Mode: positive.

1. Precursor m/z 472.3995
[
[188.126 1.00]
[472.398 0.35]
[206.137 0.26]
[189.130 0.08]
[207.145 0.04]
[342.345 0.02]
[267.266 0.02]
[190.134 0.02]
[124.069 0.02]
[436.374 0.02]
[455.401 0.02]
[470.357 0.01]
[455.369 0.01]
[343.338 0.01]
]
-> Assigned ions: 206.137 C9H20NO4+, 188.126 C9H18NO3+. The ion is C27H54NO5+. Elutes at 5.8 min.

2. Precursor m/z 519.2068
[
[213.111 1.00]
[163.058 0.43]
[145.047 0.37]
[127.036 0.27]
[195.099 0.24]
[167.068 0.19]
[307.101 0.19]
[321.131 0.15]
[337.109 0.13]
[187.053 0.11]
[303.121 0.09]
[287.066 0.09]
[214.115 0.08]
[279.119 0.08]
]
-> C23H35O13+; most likely C23H34O13 as [M+H]+. No structure assigned. Class: Saccharolipids. Elutes at 2.5 min.
Ranked candidates for C23H34O13 [M+H]+: COc1cc(CCCO)cc(OC)c1OC1OC(COC(=O)CC(C)(O)CC(=O)O)C(O)C(O)C1O (in silico) (16%) | not listed (84%)

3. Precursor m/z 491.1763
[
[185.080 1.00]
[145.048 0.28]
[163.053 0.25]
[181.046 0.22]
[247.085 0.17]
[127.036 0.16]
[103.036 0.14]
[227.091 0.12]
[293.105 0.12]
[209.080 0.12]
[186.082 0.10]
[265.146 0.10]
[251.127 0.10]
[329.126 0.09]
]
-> C21H31O13+; most likely C21H30O13 as [M+H]+. No structure assigned. Elutes at 2.6 min.
Ranked candidates for C21H30O13 [M+H]+: COc1cc(OC2OC(COC(=O)CC(C)(O)CC(=O)O)C(O)C(O)C2O)cc(OC)c1OC (in silico) (15%) | not listed (85%)

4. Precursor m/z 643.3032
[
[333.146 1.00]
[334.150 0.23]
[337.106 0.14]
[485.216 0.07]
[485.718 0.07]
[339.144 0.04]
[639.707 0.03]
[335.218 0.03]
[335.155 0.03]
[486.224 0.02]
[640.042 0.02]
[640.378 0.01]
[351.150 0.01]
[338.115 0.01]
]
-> [2M+Na]+ of C20H22O3: Avobenzone, COc1ccc(C(=O)CC(=O)c2ccc(C(C)(C)C)cc2)cc1. Class: Linear 1,3-diarylpropanoids. Another ion of the same compound would help confirm this. Elutes at 4.5 min.

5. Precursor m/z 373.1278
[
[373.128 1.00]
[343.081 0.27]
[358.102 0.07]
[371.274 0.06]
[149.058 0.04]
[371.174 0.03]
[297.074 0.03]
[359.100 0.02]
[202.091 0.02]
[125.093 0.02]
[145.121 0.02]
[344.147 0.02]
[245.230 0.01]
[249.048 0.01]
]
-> C20H21O7+; most likely C20H20O7 as [M+H]+. No structure assigned. Elutes at 3.9 min.
Ranked candidates for C20H20O7 [M+H]+: Tangeritin, COc1ccc(-c2cc(=O)c3c(OC)c(OC)c(OC)c(OC)c3o2)cc1 (10%) | 3,4',5,6,7-Pentamethoxyflavone, COc1ccc(-c2oc3cc(OC)c(OC)c(OC)c3c(=O)c2OC)cc1 (4%) | Auranetin, COc1ccc(-c2oc3c(OC)c(OC)c(OC)cc3c(=O)c2OC)cc1 (4%) | not listed (82%)

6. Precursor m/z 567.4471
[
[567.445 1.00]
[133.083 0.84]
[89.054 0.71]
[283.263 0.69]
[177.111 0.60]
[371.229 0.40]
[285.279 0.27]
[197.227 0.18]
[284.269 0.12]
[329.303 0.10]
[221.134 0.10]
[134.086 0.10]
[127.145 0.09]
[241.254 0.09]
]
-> C30H63O9+; most likely C30H62O9 as [M+H]+. No structure assigned. Class: Organooxygen compounds. Elutes at 5.3 min.
Ranked candidates for C30H62O9 [M+H]+: CCCCCCCCCCCCCCOCCOCCOCCOCCOCCOCCOCCOCCO (38%) | not listed (62%)

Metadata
Species: Homo sapiens
Instrument: maXis
Material: skin
Clinical group: healthy
Dataset: DrugMetabolism
